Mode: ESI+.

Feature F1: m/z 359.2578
105.0703 -- 183 <C8H9+> / 119.0855 -- 231 <C9H11+> / 145.1011 -- 200 <C11H13+> / 147.1160 -- 205 <C11H15+> / 159.1164 -- 242 <C12H15+> / 171.1165 -- 451 <C13H15+ loss of C10H20O3> / 173.1317 -- 317 <C13H17+ loss of C10H18O3> / 185.1314 -- 232 <C14H17+ loss of C9H18O3> / 187.1474 -- 198 <C14H19+ loss of C9H16O3> / 199.1476 -- 252 <C15H19+ loss of C8H16O3> / 213.1629 -- 329 <C16H21+ loss of C7H14O3> / 281.2266 -- 432 <C21H29+ loss of C2H6O3> / 341.2468 -- 999 <C23H33O2+ loss of H2O> / 342.2503 -- 211
Level 2: C23H38O5 | [M+H-2H2O]+ | CC(CC(=O)O)C1CCC2C3C(O)CC4CC(O)CCC4(C)C3CC(O)C12C. Retention 4.3 min.

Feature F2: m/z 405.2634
143.0855 -- 291 <C11H11+> / 145.1006 -- 457 <C11H13+> / 157.1011 -- 427 <C12H13+> / 159.1163 -- 399 <C12H15+> / 171.1157 -- 382 <C13H15+> / 197.1315 -- 491 <C15H17+> / 211.1480 -- 356 <C16H19+ loss of C8H18O5> / 223.1473 -- 335 / 225.1636 -- 310 <C17H21+ loss of C7H16O5> / 261.1486 -- 323 <C16H21O3+ loss of C8H16O2> / 323.2382 -- 301 / 353.2465 -- 999 / 369.2417 -- 704 <C24H33O3+ loss of 2 H2O> / 371.2572 -- 392
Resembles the [M+H-2H2O]+ spectrum of 3alpha,6beta,7beta,12alpha-Tetrahydroxy-5beta-cholan-24-oic Acid (CC(CCC(=O)O)C1CCC2C3C(O)C(O)C4CC(O)CCC4(C)C3CC(O)C12C, m/z 389.2686); the precursor differs by +O. That gives C24H37O5+. The scaffold is a hypothesis. Retention 4.4 min.

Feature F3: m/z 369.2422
105.0697 -- 337 <C8H9+> / 119.0855 -- 337 <C9H11+> / 121.1010 -- 290 <C9H13+> / 133.1011 -- 458 <C10H13+> / 135.1165 -- 591 <C10H15+> / 145.1004 -- 449 <C11H13+> / 147.1168 -- 680 <C11H15+> / 149.1318 -- 385 <C11H17+> / 159.1167 -- 999 <C12H15+> / 161.1324 -- 562 <C12H17+> / 173.1317 -- 454 <C13H17+ loss of C11H16O3> / 199.1480 -- 320 <C15H19+ loss of C9H14O3> / 213.1631 -- 309 <C16H21+ loss of C8H12O3> / 355.2625 -- 918
Composition C24H33O3+; not identified further. Confidence 0.96. Co-elutes with F2, which gives this ion as a fragment: possibly formed in the source. Retention 4.4 min.

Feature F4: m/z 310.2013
85.0291 -- 999 <C4H5O2+> / 91.0561 -- 94 / 95.0854 -- 101 <C7H11+> / 105.0707 -- 136 / 119.0852 -- 105 <C9H11+ loss of C8H17NO4> / 121.1011 -- 94 <C9H13+ loss of C8H15NO4> / 122.0953 -- 246 <C8H12N+ loss of C9H16O4> / 123.0987 -- 177 / 131.0845 -- 134 <C10H11+ loss of C7H17NO4> / 137.0931 -- 90 / 182.1177 -- 198 <C10H16NO2+ loss of C7H12O2> / 183.1202 -- 430 / 308.2238 -- 90 / 310.2029 -- 154 <precursor>
Composition C17H28NO4+; not identified further. Confidence 0.95. Retention 4.5 min.

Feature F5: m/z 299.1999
131.0850 -- 968 <C10H11+ loss of C10H16O2> / 133.1002 -- 430 <C10H13+ loss of C10H14O2> / 143.0856 -- 535 <C11H11+ loss of C9H16O2> / 145.1016 -- 437 <C11H13+ loss of C9H14O2> / 155.0836 -- 333 / 157.1011 -- 999 <C12H13+ loss of C8H14O2> / 159.1163 -- 375 <C12H15+ loss of C8H12O2> / 169.1014 -- 440 <C13H13+ loss of C7H14O2> / 171.1164 -- 591 <C13H15+ loss of C7H12O2> / 183.1161 -- 765 <C14H15+ loss of C6H12O2> / 185.1317 -- 492 <C14H17+ loss of C6H10O2> / 197.1315 -- 949 <C15H17+ loss of C5H10O2> / 253.1944 -- 756 <C19H25+ loss of CH2O2> / 299.1993 -- 592 <precursor>
Composition C20H27O2+; not identified further. Class: Prenol lipids. Confidence 1.00. Retention 4.5 min.

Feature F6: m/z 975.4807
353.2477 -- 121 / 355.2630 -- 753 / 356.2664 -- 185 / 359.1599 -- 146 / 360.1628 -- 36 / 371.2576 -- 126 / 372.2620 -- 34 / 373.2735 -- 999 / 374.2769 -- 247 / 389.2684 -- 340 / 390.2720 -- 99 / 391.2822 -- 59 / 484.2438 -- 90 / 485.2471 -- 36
Not annotated. Retention 4.6 min.

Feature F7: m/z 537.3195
85.0287 -- 163 <C4H5O2+> / 126.0219 -- 318 <C2H8NO3S+> / 144.1018 -- 102 <C7H14NO2+> / 205.1947 -- 72 <C15H25+> / 269.2113 -- 112 <C16H29O3+> / 287.1385 -- 197 <C16H19N2O3+> / 287.2217 -- 170 <C16H31O4+> / 325.2381 -- 75 / 358.2044 -- 114 <C18H32NO4S+ loss of C7H17NO4> / 376.2141 -- 76 <C18H34NO5S+ loss of C7H15NO3> / 411.3220 -- 141 <C23H43N2O4+ loss of C2H6O4S> / 412.3057 -- 797 <C23H42NO5+ loss of C2H7NO3S> / 413.3088 -- 248 / 537.3198 -- 999 <precursor>
Likely formula C25H48N2O8S ([M+H]+, ion C25H49N2O8S+). Confidence 0.94. Retention 4.7 min.
Structure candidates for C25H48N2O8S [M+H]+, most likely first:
- C[N+](C)(C)CC(CC(=O)[O-])OC(=O)CCCCCCCCCCCCCCC(=O)NCCS(=O)(=O)O (in silico) 0.22
- none of these 0.78

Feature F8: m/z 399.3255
107.0861 -- 157 <C8H11+> / 109.1006 -- 171 <C8H13+> / 131.0838 -- 167 / 145.1011 -- 302 <C11H13+> / 147.1165 -- 201 <C11H15+> / 157.1006 -- 191 <C12H13+> / 159.1168 -- 291 <C12H15+> / 171.1157 -- 215 <C13H15+> / 199.1474 -- 185 <C15H19+> / 213.1632 -- 359 <C16H21+ loss of C11H22O2> / 227.1793 -- 225 <C17H23+ loss of C10H20O2> / 255.2100 -- 200 <C19H27+ loss of C8H16O2> / 381.3144 -- 999 <C27H41O+ loss of H2O> / 382.3178 -- 247
Composition C27H43O2+; not identified further. Confidence 1.00. Retention 4.8 min.

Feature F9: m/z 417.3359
107.0851 -- 273 <C8H11+> / 133.1005 -- 292 <C10H13+> / 145.1008 -- 479 <C11H13+> / 147.1162 -- 290 <C11H15+> / 159.1168 -- 524 <C12H15+> / 171.1162 -- 306 <C13H15+> / 173.1322 -- 286 <C13H17+> / 199.1463 -- 302 / 213.1639 -- 283 <C16H21+> / 227.1786 -- 260 <C17H23+ loss of C10H22O3> / 255.2107 -- 349 <C19H27+ loss of C8H18O3> / 381.3145 -- 677 <C27H41O+ loss of 2 H2O> / 399.3254 -- 999 <C27H43O2+ loss of H2O> / 400.3281 -- 361
Likely formula C27H48O5 ([M+H-2H2O]+, ion C27H45O3+). Class: Steroids and steroid derivatives. Confidence 0.87. Retention 4.8 min.
Structure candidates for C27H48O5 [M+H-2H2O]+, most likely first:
- CC(CO)CC(O)CC(C)C1CCC2C3C(O)CC4CC(O)CCC4(C)C3CC(O)C12C 0.06
- Latimerol, CC(CCCC(CO)CO)C1CCC2C3C(O)CC4CC(O)CCC4(C)C3CC(O)C12C 0.05
- 5beta-Bufol, CC(CCCC(C)(O)CO)C1CCC2C3C(O)CC4CC(O)CCC4(C)C3CC(O)C12C 0.04
- none of these 0.85

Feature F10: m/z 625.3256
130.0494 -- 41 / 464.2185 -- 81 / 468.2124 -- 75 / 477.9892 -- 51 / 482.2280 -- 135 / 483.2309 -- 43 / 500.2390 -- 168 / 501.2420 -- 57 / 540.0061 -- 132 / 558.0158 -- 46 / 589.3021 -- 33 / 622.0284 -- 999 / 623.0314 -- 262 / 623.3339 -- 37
Unknown. Retention 4.9 min.

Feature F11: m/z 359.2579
145.1006 -- 138 <C11H13+> / 159.1164 -- 200 <C12H15+> / 171.1165 -- 376 <C13H15+ loss of C10H20O3> / 173.1321 -- 135 <C13H17+ loss of C10H18O3> / 185.1323 -- 190 <C14H17+ loss of C9H18O3> / 199.1477 -- 262 <C15H19+ loss of C8H16O3> / 213.1272 -- 148 <C15H17O+ loss of C8H18O2> / 213.1631 -- 243 <C16H21+ loss of C7H14O3> / 231.1376 -- 168 <C15H19O2+ loss of C8H16O> / 239.1788 -- 148 <C18H23+ loss of C5H12O3> / 254.2025 -- 166 <C19H26+•> / 281.2255 -- 261 <C21H29+ loss of C2H6O3> / 341.2472 -- 999 <C23H33O2+ loss of H2O> / 342.2504 -- 199
Composition C23H35O3+; not identified further. Class: Steroids and steroid derivatives. Confidence 1.00. Retention 5.0 min.

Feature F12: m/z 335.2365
155.0849 -- 89 <C12H11+ loss of C12H20O> / 157.1017 -- 111 <C12H13+ loss of C12H18O> / 171.1167 -- 88 <C13H15+ loss of C11H16O> / 183.1157 -- 173 <C14H15+ loss of C10H16O> / 194.1068 -- 81 / 197.1314 -- 86 <C15H17+ loss of C9H14O> / 199.1475 -- 112 <C15H19+ loss of C9H12O> / 209.1319 -- 999 <C16H17+ loss of C8H14O> / 210.1353 -- 196 / 227.1422 -- 358 <C16H19O+ loss of C8H12> / 263.1779 -- 106 <C20H23+ loss of C4H8O> / 291.2095 -- 95 <C22H27+ loss of C2H4O> / 317.2254 -- 255 <C24H29+ loss of H2O> / 335.2361 -- 111 <precursor>
Composition C24H31O+; not identified further. Possibly formed in the source. Confidence 0.90. Retention 5.0 min.

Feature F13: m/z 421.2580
93.0702 -- 279 <C7H9+> / 95.0859 -- 321 <C7H11+> / 105.0697 -- 312 <C8H9+> / 107.0853 -- 297 <C8H11+> / 133.1011 -- 400 <C10H13+> / 145.1009 -- 437 <C11H13+> / 147.1163 -- 367 <C11H15+> / 157.1006 -- 277 <C12H13+> / 159.1160 -- 350 <C12H15+> / 185.1320 -- 299 <C14H17+> / 199.1473 -- 297 <C15H19+> / 321.2208 -- 357 <C23H29O+ loss of CH8O5> / 339.2314 -- 958 <C23H31O2+ loss of CH6O4> / 403.2469 -- 999 <C24H35O5+ loss of H2O>
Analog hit: Digitoxigenin | CC12CCC(O)CC1CCC1C2CCC2(C)C(C3=CC(=O)OC3)CCC12O | [M+H]+ | delta +46.0055 | +CH2O2. Formula C24H36O6, [M+H]+. The link is tentative. Retention 5.0 min.

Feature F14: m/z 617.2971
146.0596 -- 234 <C9H8NO+> / 164.0704 -- 156 <C9H10NO2+> / 166.0858 -- 126 <C9H12NO2+> / 180.1019 -- 171 <C10H14NO2+> / 265.1332 -- 439 <C17H17N2O+> / 271.1436 -- 253 <C16H19N2O2+> / 285.1589 -- 258 <C17H21N2O2+> / 299.1383 -- 185 <C17H19N2O3+> / 311.1386 -- 687 <C18H19N2O3+> / 312.1435 -- 215 / 430.2126 -- 999 <C26H28N3O3+ loss of C8H13NO4> / 431.2158 -- 330 / 540.0060 -- 303 / 599.2844 -- 165 <C34H39N4O6+ loss of H2O>
Likely formula C34H40N4O7 ([M+H]+, ion C34H41N4O7+). Confidence 0.95. Retention 5.1 min.
Structure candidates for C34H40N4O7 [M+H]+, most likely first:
- C=CC1=C(C)C(Cc2[nH]c(C3c4[nH]c(Cc5[nH]c(C=O)c(C)c5CC)c(C)c4C(O)C3C(=O)O)c(CCC(=O)O)c2C)NC1=O (in silico) 0.11
- none of these 0.89

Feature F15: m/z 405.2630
107.0853 -- 337 <C8H11+> / 133.1006 -- 277 <C10H13+> / 135.1167 -- 426 <C10H15+> / 145.1017 -- 289 <C11H13+> / 147.1163 -- 431 <C11H15+> / 157.1006 -- 319 <C12H13+> / 159.1167 -- 431 <C12H15+> / 171.1166 -- 335 <C13H15+> / 173.1319 -- 300 <C13H17+> / 185.1326 -- 255 <C14H17+> / 199.1464 -- 256 / 335.2378 -- 410 / 353.2475 -- 999 / 371.2583 -- 634
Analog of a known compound (CC(CCC(=O)O)C1CCC2C3C(=O)C(O)C4CC(O)CCC4(C)C3CCC12C); mass difference -2.0157, -H2. Likely C24H36O5, observed as [M+H]+. Likely change: two fewer hydrogens (one more ring or double bond). The scaffold is a hypothesis. Retention 5.3 min.

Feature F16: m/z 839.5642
355.2631 -- 122 <C24H35O2+> / 356.2662 -- 106 / 357.2700 -- 25 / 373.2733 -- 87 <C24H37O3+> / 374.2768 -- 86 / 375.2796 -- 26 / 426.3214 -- 16 / 427.3245 -- 21 / 431.2765 -- 999 / 432.2798 -- 270 / 433.2831 -- 41 / 449.2872 -- 34 / 450.2908 -- 12 / 839.5636 -- 28 <precursor>
Composition C48H80NaO10+; not identified further. Confidence 1.00. Retention 5.3 min.

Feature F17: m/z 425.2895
93.0699 -- 200 <C7H9+> / 95.0857 -- 291 <C7H11+> / 107.0856 -- 181 <C8H11+> / 133.1009 -- 150 <C10H13+> / 135.1161 -- 192 <C10H15+> / 145.1008 -- 175 <C11H13+> / 147.1163 -- 195 <C11H15+> / 159.1162 -- 233 <C12H15+> / 213.1635 -- 240 <C16H21+> / 335.2364 -- 475 <C24H31O+ loss of H10O5> / 343.2623 -- 222 <C23H35O2+ loss of CH6O4> / 353.2470 -- 999 <C24H33O2+ loss of H8O4> / 354.2507 -- 277 / 371.2569 -- 314 <C24H35O3+ loss of 3 H2O>
Likely formula C24H40O6 ([M+H]+, ion C24H41O6+). Class: Steroids and steroid derivatives. Confidence 0.95. Retention 5.4 min.
Structure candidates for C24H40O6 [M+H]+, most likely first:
- CC(CCC(=O)O)C1CCC2C3C(O)C(O)C4CC(O)CCC4(C)C3CC(O)C12C 0.25
- CC(CCC(=O)O)C1CCC2C3C(O)C(O)C4CC(O)C(O)CC4(C)C3CCC12C 0.07
- CC(CCC(=O)O)C1(O)CCC2C3C(O)CC4(O)CC(O)CCC4(C)C3CCC21C 0.05
- CC(CC(O)C(=O)O)C1CCC2C3C(O)C(O)C4CC(O)CCC4(C)C3CCC12C (in silico) 0.04
- none of these 0.59

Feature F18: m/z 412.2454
95.0851 -- 94 <C7H11+> / 107.0867 -- 120 / 109.1005 -- 130 <C8H13+> / 119.0868 -- 107 / 123.1145 -- 127 / 131.0843 -- 133 <C10H11+> / 133.1018 -- 101 <C10H13+> / 135.1156 -- 119 <C10H15+> / 145.1013 -- 117 <C11H13+> / 147.1156 -- 101 <C11H15+> / 159.1156 -- 182 <C12H15+> / 240.2322 -- 159 <C15H30NO+ loss of C3H9O6P> / 271.2263 -- 999 <C16H31O3+ loss of C2H8NO4P> / 272.2283 -- 181
[M+H]+ of LPE 13:0, C18H38NO7P (rule-based lipid annotation). Retention 5.6 min.

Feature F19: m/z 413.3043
133.0992 -- 437 / 135.1161 -- 342 <C10H15+> / 145.1003 -- 393 <C11H13+> / 147.1167 -- 589 <C11H15+> / 159.1163 -- 867 <C12H15+> / 161.1319 -- 805 <C12H17+> / 173.1310 -- 488 / 185.1324 -- 348 <C14H17+> / 187.1466 -- 338 / 199.1480 -- 389 <C15H19+> / 213.1656 -- 387 / 377.2831 -- 338 <C27H37O+ loss of 2 H2O> / 395.2949 -- 999 <C27H39O2+ loss of H2O> / 396.2987 -- 361
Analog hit: Latimerol | CC(CCCC(CO)CO)C1CCC2C3C(O)CC4CC(O)CCC4(C)C3CC(O)C12C | [M+H-2H2O]+ | delta -4.0313 | -H4. That gives C27H41O3+. The scaffold is a hypothesis. Retention 5.7 min.

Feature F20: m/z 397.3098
109.1015 -- 294 <C8H13+> / 119.0837 -- 316 / 121.1011 -- 244 <C9H13+> / 133.0995 -- 259 / 145.1003 -- 363 <C11H13+> / 147.1167 -- 550 <C11H15+> / 159.1167 -- 970 <C12H15+> / 161.1314 -- 373 <C12H17+> / 173.1321 -- 376 <C13H17+> / 175.1478 -- 252 <C13H19+> / 187.1482 -- 270 <C14H19+> / 213.1624 -- 355 <C16H21+ loss of C11H20O2> / 255.2098 -- 270 <C19H27+ loss of C8H14O2> / 397.3088 -- 999 <precursor>
Composition C27H41O2+; not identified further. Confidence 1.00. Retention 5.8 min.

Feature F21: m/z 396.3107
81.0696 -- 126 <C6H9+> / 85.0286 -- 999 <C4H5O2+> / 93.0693 -- 55 <C7H9+> / 95.0857 -- 117 <C7H11+> / 105.0695 -- 61 <C8H9+> / 109.1011 -- 87 <C8H13+> / 119.0859 -- 56 <C9H11+> / 133.1004 -- 79 <C10H13+> / 135.1181 -- 52 / 144.1023 -- 228 <C7H14NO2+> / 147.1162 -- 116 <C11H15+> / 161.1320 -- 89 <C12H17+> / 217.1944 -- 57 <C16H25+ loss of C7H17NO4> / 396.3099 -- 866 <precursor>
Composition C23H42NO4+; not identified further. Class: Fatty Acyls. Confidence 1.00. Retention 6.1 min.

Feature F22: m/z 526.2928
81.0700 -- 157 <C6H9+> / 125.0702 -- 160 / 133.1013 -- 184 <C10H13+> / 145.1005 -- 154 <C11H13+> / 216.1423 -- 184 / 227.1791 -- 223 <C17H23+> / 253.1948 -- 320 <C19H25+> / 257.1130 -- 370 / 379.3006 -- 340 / 380.3022 -- 163 / 385.2739 -- 999 <C25H37O3+ loss of C2H8NO4P> / 386.2744 -- 278 / 470.3446 -- 764 / 471.3485 -- 250
Level 3: LPE 22:6 | C27H44NO7P | [M+H]+. Retention 6.3 min.

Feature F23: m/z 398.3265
85.0290 -- 853 <C4H5O2+> / 109.1016 -- 80 <C8H13+> / 119.0859 -- 72 <C9H11+> / 123.0412 -- 53 / 135.1156 -- 129 <C10H15+> / 144.1025 -- 245 <C7H14NO2+> / 145.1037 -- 54 / 149.1309 -- 73 / 161.1336 -- 72 / 219.2109 -- 58 <C16H27+ loss of C7H17NO4> / 296.2965 -- 72 / 339.2543 -- 137 / 340.2531 -- 66 / 398.3242 -- 999 <precursor>
Lipid: CAR 16:1 (C23H43NO4, [M+H]+). Retention 6.4 min.

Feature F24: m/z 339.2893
95.0854 -- 240 <C7H11+> / 107.0847 -- 156 <C8H11+> / 121.1009 -- 199 <C9H13+> / 125.0608 -- 126 / 137.0950 -- 496 <C9H13O+> / 159.1187 -- 159 / 173.1308 -- 113 / 223.1668 -- 122 / 237.1849 -- 289 <C15H25O2+ loss of C6H14O> / 293.2470 -- 275 <C19H33O2+ loss of C2H6O> / 321.2780 -- 999 <C21H37O2+ loss of H2O> / 322.2833 -- 160 / 337.2725 -- 182 / 339.2874 -- 570 <precursor>
Composition C21H39O3+; not identified further. Confidence 0.98. Retention 6.5 min.

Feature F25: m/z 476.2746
109.0991 -- 19 / 120.9662 -- 80 / 145.9969 -- 23 <C2H6NNaO3P+> / 176.9919 -- 35 <C3H7NaO5P+> / 195.0022 -- 131 <C3H9NaO6P+> / 313.2730 -- 385 <C19H37O3+ loss of C2H7NNaO4P> / 314.2774 -- 60 / 353.2663 -- 41 <C19H38NaO4+ loss of C2H6NO3P> / 415.2213 -- 136 <C19H37NaO6P+ loss of C2H7NO> / 433.2318 -- 999 <C19H39NaO7P+ loss of C2H5N> / 434.2355 -- 244 / 435.2428 -- 32 / 474.1997 -- 19 / 476.2742 -- 83 <precursor>
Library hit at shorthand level: LPE 16:0 | C21H44NO7P | [M+Na]+. The spectrum gives chain length, not branching or attachment site. (lysophosphatidylethanolamine). Retention 6.5 min.

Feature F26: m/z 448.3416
81.0709 -- 113 / 85.0281 -- 470 <C4H5O2+> / 93.0699 -- 210 <C7H9+> / 95.0858 -- 117 <C7H11+> / 109.1036 -- 140 / 119.0857 -- 96 <C9H11+> / 121.1007 -- 170 <C9H13+> / 131.0856 -- 98 <C10H11+> / 133.1006 -- 112 <C10H13+> / 144.1009 -- 237 <C7H14NO2+> / 147.1158 -- 102 <C11H15+> / 161.1331 -- 91 / 445.3138 -- 99 / 448.3404 -- 999 <precursor>
Composition C27H46NO4+; not identified further. Class: Fatty Acyls. Confidence 1.00. Retention 6.6 min.

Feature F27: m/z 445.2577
123.0784 -- 88 / 133.1007 -- 89 <C10H13+> / 135.1158 -- 94 <C10H15+> / 147.1176 -- 90 / 149.0939 -- 119 / 151.0749 -- 611 <C9H11O2+> / 177.0889 -- 97 / 181.0852 -- 103 <C10H13O3+> / 191.1081 -- 111 / 197.0797 -- 999 <C10H13O4+> / 198.0839 -- 110 / 205.1232 -- 84 / 442.3394 -- 168 / 443.3475 -- 128
Composition C26H37O6+; not identified further. Confidence 0.92. Retention 7.2 min.

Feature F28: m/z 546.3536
86.0966 -- 60 <C5H12N+> / 104.1069 -- 277 <C5H14NO+> / 146.9818 -- 179 <C2H5NaO4P+> / 176.9944 -- 33 / 184.0741 -- 50 / 197.0750 -- 33 / 209.0756 -- 26 / 341.3048 -- 122 <C21H41O3+> / 342.3062 -- 38 / 443.2515 -- 36 / 487.2796 -- 999 <C23H45NaO7P+ loss of C3H9N> / 488.2830 -- 288 / 489.2836 -- 40 / 546.3537 -- 121 <precursor>
[M+Na]+ of C26H54NO7P. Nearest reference: LPC 18:0; the fit is partial. Retention 7.3 min.

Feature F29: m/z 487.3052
95.0864 -- 80 / 109.1010 -- 67 <C8H13+> / 151.0755 -- 71 <C9H11O2+> / 169.0850 -- 52 <C9H13O3+> / 181.0849 -- 72 <C10H13O3+> / 182.0562 -- 58 / 195.1011 -- 53 <C11H15O3+> / 197.0805 -- 999 <C10H13O4+> / 198.0847 -- 120 / 205.0864 -- 53 <C12H13O3+> / 219.1013 -- 52 <C13H15O3+> / 231.1011 -- 80 <C14H15O3+> / 235.0959 -- 80 <C13H15O4+> / 237.1112 -- 122 <C13H17O4+>
Composition C29H43O6+; not identified further. Class: Prenol lipids. Confidence 1.00. Retention 7.9 min.

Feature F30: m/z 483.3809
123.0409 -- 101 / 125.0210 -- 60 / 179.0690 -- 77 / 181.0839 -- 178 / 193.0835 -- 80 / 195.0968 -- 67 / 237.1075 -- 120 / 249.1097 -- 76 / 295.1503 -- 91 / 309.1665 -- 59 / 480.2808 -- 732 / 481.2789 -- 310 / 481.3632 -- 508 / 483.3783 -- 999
Unassigned. Retention 8.1 min.

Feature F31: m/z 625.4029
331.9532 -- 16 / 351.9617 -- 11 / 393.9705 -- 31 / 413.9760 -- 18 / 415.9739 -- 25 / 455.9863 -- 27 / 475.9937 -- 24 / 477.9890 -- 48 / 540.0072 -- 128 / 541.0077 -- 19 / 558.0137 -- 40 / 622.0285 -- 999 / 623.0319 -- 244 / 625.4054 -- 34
No annotation. Retention 8.7 min.

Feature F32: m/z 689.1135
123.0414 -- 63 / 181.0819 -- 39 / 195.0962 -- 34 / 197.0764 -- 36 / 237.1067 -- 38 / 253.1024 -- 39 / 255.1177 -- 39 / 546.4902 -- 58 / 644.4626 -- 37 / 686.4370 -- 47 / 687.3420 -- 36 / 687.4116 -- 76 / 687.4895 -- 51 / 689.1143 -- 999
Unassigned. Retention 8.7 min.

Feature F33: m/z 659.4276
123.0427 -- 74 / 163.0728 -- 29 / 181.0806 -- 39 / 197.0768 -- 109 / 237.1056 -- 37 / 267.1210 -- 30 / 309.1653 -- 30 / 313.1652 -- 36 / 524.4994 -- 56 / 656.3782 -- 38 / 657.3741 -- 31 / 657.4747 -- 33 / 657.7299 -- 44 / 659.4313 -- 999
Unassigned. Retention 8.8 min.

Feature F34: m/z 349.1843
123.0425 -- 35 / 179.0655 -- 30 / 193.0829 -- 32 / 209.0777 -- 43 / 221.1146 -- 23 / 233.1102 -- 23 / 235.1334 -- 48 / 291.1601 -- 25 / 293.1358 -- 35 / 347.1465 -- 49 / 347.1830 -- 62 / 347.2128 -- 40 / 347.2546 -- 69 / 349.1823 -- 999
No confident match or formula. Retention 9.5 min.

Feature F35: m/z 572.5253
123.0411 -- 132 / 181.0826 -- 82 / 252.2687 -- 74 <C17H34N+> / 264.2674 -- 410 <C18H34N+> / 265.2552 -- 172 / 272.2573 -- 112 <C16H34NO2+> / 282.2788 -- 999 <C18H36NO+> / 283.2810 -- 213 / 300.2892 -- 417 <C18H38NO2+> / 301.2917 -- 80 / 536.5036 -- 153 <C34H66NO3+ loss of 2 H2O> / 537.5039 -- 91 / 554.5143 -- 521 <C34H68NO4+ loss of H2O> / 555.5184 -- 268
Likely formula C34H69NO5 ([M+H]+, ion C34H70NO5+). Confidence 0.97. Retention 9.9 min.

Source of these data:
Sample origin: Mus musculus
MS platform: maXis
Preparation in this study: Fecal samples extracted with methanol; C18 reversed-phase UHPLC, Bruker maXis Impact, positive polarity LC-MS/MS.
Extract: methanol
Material: feces
Method: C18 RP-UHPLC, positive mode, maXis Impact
Project: SEED Mouse Fecal
